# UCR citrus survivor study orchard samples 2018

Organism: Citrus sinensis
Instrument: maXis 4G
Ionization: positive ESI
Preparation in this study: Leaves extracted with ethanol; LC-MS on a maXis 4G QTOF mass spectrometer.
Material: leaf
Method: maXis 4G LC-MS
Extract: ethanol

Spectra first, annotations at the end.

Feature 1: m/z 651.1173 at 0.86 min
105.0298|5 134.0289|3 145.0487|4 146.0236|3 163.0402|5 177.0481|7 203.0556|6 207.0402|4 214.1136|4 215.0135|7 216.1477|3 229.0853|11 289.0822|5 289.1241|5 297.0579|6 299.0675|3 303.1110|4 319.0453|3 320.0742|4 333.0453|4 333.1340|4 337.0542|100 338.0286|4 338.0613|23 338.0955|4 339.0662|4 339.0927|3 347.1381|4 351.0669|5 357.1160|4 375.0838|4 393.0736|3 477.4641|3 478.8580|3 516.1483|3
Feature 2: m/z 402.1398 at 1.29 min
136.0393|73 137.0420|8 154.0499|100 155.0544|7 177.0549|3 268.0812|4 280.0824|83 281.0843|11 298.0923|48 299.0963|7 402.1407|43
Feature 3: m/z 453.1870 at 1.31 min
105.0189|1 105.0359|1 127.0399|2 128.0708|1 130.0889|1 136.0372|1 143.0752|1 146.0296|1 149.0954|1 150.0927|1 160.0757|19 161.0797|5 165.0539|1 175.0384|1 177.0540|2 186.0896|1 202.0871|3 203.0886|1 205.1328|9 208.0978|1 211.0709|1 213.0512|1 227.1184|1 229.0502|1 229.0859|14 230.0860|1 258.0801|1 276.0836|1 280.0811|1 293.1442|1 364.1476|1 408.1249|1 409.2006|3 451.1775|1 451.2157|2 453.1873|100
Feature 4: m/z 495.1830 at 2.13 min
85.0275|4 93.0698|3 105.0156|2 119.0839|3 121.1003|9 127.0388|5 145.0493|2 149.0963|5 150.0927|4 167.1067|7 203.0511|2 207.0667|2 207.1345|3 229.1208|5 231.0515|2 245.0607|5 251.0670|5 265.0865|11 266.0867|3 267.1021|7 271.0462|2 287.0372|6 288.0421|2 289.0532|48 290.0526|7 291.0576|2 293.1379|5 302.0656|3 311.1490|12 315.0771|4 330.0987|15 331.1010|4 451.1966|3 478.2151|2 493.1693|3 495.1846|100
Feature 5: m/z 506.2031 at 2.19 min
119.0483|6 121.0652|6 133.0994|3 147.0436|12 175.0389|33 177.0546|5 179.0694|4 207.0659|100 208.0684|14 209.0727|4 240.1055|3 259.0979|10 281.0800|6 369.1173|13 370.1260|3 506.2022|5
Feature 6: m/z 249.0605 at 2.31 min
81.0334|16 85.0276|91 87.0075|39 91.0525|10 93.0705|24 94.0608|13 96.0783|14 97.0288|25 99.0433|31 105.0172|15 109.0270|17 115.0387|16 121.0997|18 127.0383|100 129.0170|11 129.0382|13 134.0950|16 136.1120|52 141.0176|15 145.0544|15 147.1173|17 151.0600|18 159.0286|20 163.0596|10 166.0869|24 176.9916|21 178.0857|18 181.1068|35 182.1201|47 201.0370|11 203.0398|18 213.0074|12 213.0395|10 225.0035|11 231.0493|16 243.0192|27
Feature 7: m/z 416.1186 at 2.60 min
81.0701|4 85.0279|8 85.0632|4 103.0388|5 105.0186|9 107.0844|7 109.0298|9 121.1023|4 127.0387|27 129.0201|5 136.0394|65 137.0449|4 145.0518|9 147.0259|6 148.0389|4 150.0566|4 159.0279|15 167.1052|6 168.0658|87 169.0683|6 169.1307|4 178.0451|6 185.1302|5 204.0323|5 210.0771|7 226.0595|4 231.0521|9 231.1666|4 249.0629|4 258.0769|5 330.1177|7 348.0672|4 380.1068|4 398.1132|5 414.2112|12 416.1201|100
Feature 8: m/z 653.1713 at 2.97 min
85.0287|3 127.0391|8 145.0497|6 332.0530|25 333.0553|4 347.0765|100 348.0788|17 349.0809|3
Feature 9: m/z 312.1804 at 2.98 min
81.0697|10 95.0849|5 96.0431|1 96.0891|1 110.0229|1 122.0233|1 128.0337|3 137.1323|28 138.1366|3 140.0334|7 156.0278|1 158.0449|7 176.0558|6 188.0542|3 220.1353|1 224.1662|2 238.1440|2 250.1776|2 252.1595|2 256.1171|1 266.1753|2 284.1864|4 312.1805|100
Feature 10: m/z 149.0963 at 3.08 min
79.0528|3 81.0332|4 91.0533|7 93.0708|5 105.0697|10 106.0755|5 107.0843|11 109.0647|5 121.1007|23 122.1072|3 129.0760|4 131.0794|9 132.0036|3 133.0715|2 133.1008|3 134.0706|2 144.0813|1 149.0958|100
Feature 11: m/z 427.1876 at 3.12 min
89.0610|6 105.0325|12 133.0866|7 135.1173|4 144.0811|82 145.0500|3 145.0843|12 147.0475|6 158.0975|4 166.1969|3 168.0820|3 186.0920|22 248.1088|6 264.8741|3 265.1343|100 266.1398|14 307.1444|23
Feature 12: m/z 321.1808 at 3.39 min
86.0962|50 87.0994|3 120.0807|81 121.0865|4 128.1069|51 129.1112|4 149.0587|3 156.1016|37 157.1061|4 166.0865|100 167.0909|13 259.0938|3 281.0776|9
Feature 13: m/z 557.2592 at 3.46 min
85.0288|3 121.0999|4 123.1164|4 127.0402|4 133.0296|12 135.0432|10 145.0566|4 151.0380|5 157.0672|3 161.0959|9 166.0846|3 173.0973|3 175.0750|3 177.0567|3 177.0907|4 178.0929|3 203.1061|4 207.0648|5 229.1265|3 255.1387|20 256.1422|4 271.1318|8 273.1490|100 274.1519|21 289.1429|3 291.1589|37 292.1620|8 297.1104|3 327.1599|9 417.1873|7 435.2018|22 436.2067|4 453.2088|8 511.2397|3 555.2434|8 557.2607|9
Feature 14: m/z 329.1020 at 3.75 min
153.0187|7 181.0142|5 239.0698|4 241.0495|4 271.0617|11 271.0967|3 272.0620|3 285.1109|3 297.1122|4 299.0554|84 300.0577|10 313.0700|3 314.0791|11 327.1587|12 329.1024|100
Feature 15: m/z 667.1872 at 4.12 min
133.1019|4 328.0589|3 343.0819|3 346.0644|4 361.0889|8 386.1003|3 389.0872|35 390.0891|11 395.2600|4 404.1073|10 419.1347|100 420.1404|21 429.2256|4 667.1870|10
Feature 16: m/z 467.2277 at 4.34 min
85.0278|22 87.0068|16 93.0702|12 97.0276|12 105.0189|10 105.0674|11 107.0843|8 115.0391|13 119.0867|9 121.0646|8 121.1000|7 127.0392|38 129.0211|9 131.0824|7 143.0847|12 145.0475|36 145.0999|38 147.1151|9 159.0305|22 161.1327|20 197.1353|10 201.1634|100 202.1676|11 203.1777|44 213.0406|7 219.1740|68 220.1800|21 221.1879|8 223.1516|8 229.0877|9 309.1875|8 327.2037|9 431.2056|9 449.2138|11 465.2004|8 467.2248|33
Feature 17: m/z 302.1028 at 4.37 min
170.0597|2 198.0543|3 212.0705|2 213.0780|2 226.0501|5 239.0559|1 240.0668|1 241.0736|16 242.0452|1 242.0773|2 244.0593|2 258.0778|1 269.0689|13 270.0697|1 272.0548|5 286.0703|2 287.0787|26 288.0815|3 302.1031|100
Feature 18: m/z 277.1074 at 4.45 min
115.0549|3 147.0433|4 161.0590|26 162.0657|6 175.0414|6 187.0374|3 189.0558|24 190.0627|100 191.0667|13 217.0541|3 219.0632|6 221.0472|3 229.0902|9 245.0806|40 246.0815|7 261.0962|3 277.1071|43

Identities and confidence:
1 (651.1173): The ion is C26H28NaO18+. Class: Tannins.
Peak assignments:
  m/z 375.0838 C20H16NaO6+
  m/z 357.1160 C14H22NaO9+
  m/z 338.0613 C13H15NaO9+•
  m/z 297.0579 C11H14NaO8+
  m/z 229.0853 C14H13O3+
  m/z 203.0556 C8H11O6+
  m/z 145.0487 C6H9O4+
2 (402.1398): Tentative composition C17H24NO10+.
Peak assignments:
  m/z 402.1407 C17H24NO10+ precursor
  m/z 298.0923 C13H16NO7+
  m/z 280.0824 C13H14NO6+
  m/z 154.0499 C7H8NO3+
  m/z 136.0393 C7H6NO2+
3 (453.1870): C21H29N2O9+; most likely C21H28N2O9 as [M+H]+. No structure assigned.
Possible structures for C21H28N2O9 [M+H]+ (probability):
  CN(C)CCc1c[nH]c2ccc(OC3OC(COC(=O)CC(=O)O)C(O)C(O)C3O)cc12 (in silico) 0.12
  CN(C)CCc1c[nH]c2cccc(OC3OC(COC(=O)CC(=O)O)C(O)C(O)C3O)c12 (in silico) 0.06
  none of these 0.82
Peak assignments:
  m/z 453.1873 C21H29N2O9+ precursor
  m/z 280.0811 C13H14NO6+
  m/z 230.0860 C6H16NO8+
  m/z 229.0859 C14H13O3+
  m/z 229.0502 C13H9O4+
  m/z 213.0512 C8H9N2O5+
  m/z 205.1328 C12H17N2O+
  m/z 202.0871 C12H12NO2+
  m/z 177.0540 C10H9O3+
  m/z 175.0384 C10H7O3+
  m/z 160.0757 C10H10NO+
  m/z 128.0708 C6H10NO2+
  m/z 127.0399 C6H7O3+
  m/z 105.0189 C3H5O4+
4 (495.1830): C22H32NaO11+; most likely C22H32O11 as [M+Na]+. No structure assigned.
Peak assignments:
  m/z 495.1846 C22H32NaO11+ precursor
  m/z 311.1490 C16H23O6+
  m/z 293.1379 C16H21O5+
  m/z 289.0532 C9H14NaO9+
  m/z 287.0372 C9H12NaO9+
  m/z 267.1021 C17H15O3+
  m/z 265.0865 C17H13O3+
  m/z 229.1208 C13H18NaO2+
  m/z 167.1067 C10H15O2+
  m/z 149.0963 C10H13O+
  m/z 145.0493 C6H9O4+
  m/z 127.0388 C6H7O3+
  m/z 121.1003 C9H13+
  m/z 93.0698 C7H9+
  m/z 85.0275 C4H5O2+
5 (506.2031): The ion is C25H32NO10+.
Peak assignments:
  m/z 506.2022 C25H32NO10+ precursor
  m/z 369.1173 C17H21O9+
  m/z 281.0800 C17H13O4+
  m/z 207.0659 C11H11O4+
  m/z 177.0546 C10H9O3+
  m/z 175.0389 C10H7O3+
  m/z 147.0436 C9H7O2+
  m/z 121.0652 C8H9O+
  m/z 119.0483 C8H7O+
6 (249.0605): The ion is C9H13O8+.
Peak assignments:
  m/z 231.0493 C9H11O7+
  m/z 213.0395 C9H9O6+
  m/z 163.0596 C6H11O5+
  m/z 159.0286 C6H7O5+
  m/z 151.0600 C5H11O5+
  m/z 141.0176 C6H5O4+
  m/z 127.0383 C6H7O3+
  m/z 115.0387 C5H7O3+
  m/z 105.0172 C3H5O4+
  m/z 99.0433 C5H7O2+
  m/z 97.0288 C5H5O2+
  m/z 93.0705 C7H9+
  m/z 87.0075 C3H3O3+
  m/z 85.0276 C4H5O2+
  m/z 81.0334 C5H5O+
7 (416.1186): C17H22NO11+; most likely C17H21NO11 as [M+H]+. No structure assigned.
Peak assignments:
  m/z 416.1201 C17H22NO11+ precursor
  m/z 330.1177 C14H20NO8+
  m/z 258.0769 C14H12NO4+
  m/z 231.0521 C12H9NO4+•
  m/z 168.0658 C8H10NO3+
  m/z 159.0279 C6H7O5+
  m/z 148.0389 C8H6NO2+
  m/z 145.0518 C9H7NO+•
  m/z 136.0394 C7H6NO2+
  m/z 127.0387 C6H7O3+
  m/z 105.0186 C3H5O4+
  m/z 103.0388 C4H7O3+
  m/z 85.0279 C4H5O2+
  m/z 81.0701 C6H9+
8 (653.1713): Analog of Spinacetin 3-gentiobioside (COc1cc(-c2oc3cc(O)c(OC)c(O)c3c(=O)c2OC2OC(COC3OC(CO)C(O)C(O)C3O)C(O)C(O)C2O)ccc1O); mass difference -18.0106, -H2O. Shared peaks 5, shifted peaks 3. Ion formula C29H33O17+. Most simply water lost: an anhydro form, or an in-source dehydration ion of the same compound, position undetermined. The link is tentative.
Peak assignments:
  m/z 347.0765 C17H15O8+
  m/z 332.0530 C16H12O8+•
  m/z 145.0497 C6H9O4+
  m/z 127.0391 C6H7O3+
  m/z 85.0287 C4H5O2+
9 (312.1804): The ion is C16H26NO5+.
Peak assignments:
  m/z 312.1805 C16H26NO5+ precursor
  m/z 284.1864 C15H26NO4+
  m/z 266.1753 C15H24NO3+
  m/z 252.1595 C14H22NO3+
  m/z 238.1440 C13H20NO3+
  m/z 176.0558 C6H10NO5+
  m/z 158.0449 C6H8NO4+
  m/z 140.0334 C6H6NO3+
  m/z 137.1323 C10H17+
  m/z 128.0337 C5H6NO3+
  m/z 122.0233 C6H4NO2+
  m/z 110.0229 C5H4NO2+
  m/z 95.0849 C7H11+
  m/z 81.0697 C6H9+
10 (149.0963): The ion is C10H13O+.
Possible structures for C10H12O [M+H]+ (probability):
  1,3-dimethyl-4,5-dihydro-1H-pentalen-2-one, CC1=C2CCC=C2C(C)C1=O 0.05
  8-methyltetracyclo[4.3.0.01,3.06,8]nonan-9-one, CC12CC13CCC1CC13C2=O 0.05
  2-methyl-4,5,6,7-tetrahydroinden-1-one, CC1=CC2=C(CCCC2)C1=O 0.05
  none of these 0.85
Peak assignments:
  m/z 149.0958 C10H13O+ precursor
  m/z 121.1007 C9H13+
  m/z 109.0647 C7H9O+
  m/z 105.0697 C8H9+
  m/z 93.0708 C7H9+
  m/z 91.0533 C7H7+
  m/z 81.0332 C5H5O+
11 (427.1876): C23H27N2O6+; most likely C23H26N2O6 as [M+H]+. No structure assigned.
Possible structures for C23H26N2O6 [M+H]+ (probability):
  O=C(NCCc1cn(C2OC(CO)C(O)C(O)C2O)c2ccccc12)c1ccccc1 (in silico) 0.23
  none of these 0.77
Peak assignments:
  m/z 307.1444 C19H19N2O2+
  m/z 265.1343 C17H17N2O+
  m/z 186.0920 C12H12NO+
  m/z 144.0811 C10H10N+
  m/z 135.1173 C10H15+
12 (321.1808): C17H25N2O4+; most likely C17H24N2O4 as [M+H]+. No structure assigned. Class: Carboxylic acids and derivatives.
Possible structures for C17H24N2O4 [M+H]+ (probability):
  CC(=O)NC(CC(C)C)C(=O)NC(Cc1ccccc1)C(=O)O 0.20
  CCC(C)C(NC(C)=O)C(=O)NC(Cc1ccccc1)C(=O)O (in silico) 0.16
  none of these 0.64
Peak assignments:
  m/z 166.0865 C9H12NO2+
  m/z 156.1016 C8H14NO2+
  m/z 128.1069 C7H14NO+
  m/z 120.0807 C8H10N+
  m/z 86.0962 C5H12N+
13 (557.2592): C27H41O12+; most likely C27H40O12 as [M+H]+. No structure assigned.
Peak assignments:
  m/z 557.2607 C27H41O12+ precursor
  m/z 435.2018 C23H31O8+
  m/z 291.1589 C17H23O4+
  m/z 273.1490 C17H21O3+
  m/z 255.1387 C17H19O2+
  m/z 207.0648 C11H11O4+
  m/z 203.1061 C13H15O2+
  m/z 161.0959 C11H13O+
  m/z 151.0380 C8H7O3+
  m/z 135.0432 C8H7O2+
  m/z 123.1164 C9H15+
14 (329.1020): C18H17O6+; most likely C18H16O6 as [M+H]+. No structure assigned. Class: Flavonoids.
Possible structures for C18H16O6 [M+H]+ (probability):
  COc1cc(OC)c2c(=O)cc(-c3ccc(O)cc3)oc2c1OC (in silico) 0.08
  4'-Hydroxy-5,6,7-trimethoxyflavone, COc1cc2oc(-c3ccc(O)cc3)cc(=O)c2c(OC)c1OC 0.04
  none of these 0.88
Peak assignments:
  m/z 329.1024 C18H17O6+ precursor
  m/z 314.0791 C17H14O6+•
  m/z 313.0700 C17H13O6+
  m/z 299.0554 C16H11O6+
  m/z 241.0495 C14H9O4+
  m/z 239.0698 C15H11O3+
  m/z 153.0187 C7H5O4+
15 (667.1872): C30H35O17+; most likely C30H34O17 as [M+H]+. No structure assigned. Class: Flavonoids.
Peak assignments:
  m/z 667.1870 C30H35O17+ precursor
  m/z 419.1347 C21H23O9+
  m/z 389.0872 C19H17O9+
16 (467.2277): The ion is C24H35O9+. Class: Prenol lipids.
Peak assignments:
  m/z 467.2248 C24H35O9+ precursor
  m/z 431.2056 C24H31O7+
  m/z 219.1740 C15H23O+
  m/z 201.1634 C15H21+
  m/z 161.1327 C12H17+
  m/z 143.0847 C11H11+
  m/z 127.0392 C6H7O3+
  m/z 121.0646 C8H9O+
  m/z 115.0391 C5H7O3+
  m/z 105.0189 C3H5O4+
  m/z 97.0276 C5H5O2+
  m/z 93.0702 C7H9+
  m/z 87.0068 C3H3O3+
  m/z 85.0278 C4H5O2+
17 (302.1028): Level 3: related to the [M+H]+ ion of 2-hydroxy-1,3-dimethoxy-10-methylacridin-9-one, COc1cc2c(c(OC)c1O)c(=O)c1ccccc1n2C, with +O (+15.9949 Da). 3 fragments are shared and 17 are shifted. That gives C16H15NO5 ([M+H]+). Reads as an extra oxygen (hydroxylated or oxidized form). Treat the relationship as a lead only.
Peak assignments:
  m/z 302.1031 C16H16NO5+ precursor
  m/z 287.0787 C15H13NO5+•
  m/z 286.0703 C15H12NO5+
  m/z 272.0548 C14H10NO5+
  m/z 269.0689 C15H11NO4+•
  m/z 242.0452 C13H8NO4+
  m/z 241.0736 C14H11NO3+•
  m/z 226.0501 C13H8NO3+
  m/z 212.0705 C13H10NO2+
  m/z 198.0543 C12H8NO2+
  m/z 170.0597 C11H8NO+
18 (277.1074): The ion is C15H17O5+.
Peak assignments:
  m/z 277.1071 C15H17O5+ precursor
  m/z 245.0806 C14H13O4+
  m/z 190.0627 C11H10O3+•
  m/z 161.0590 C10H9O2+
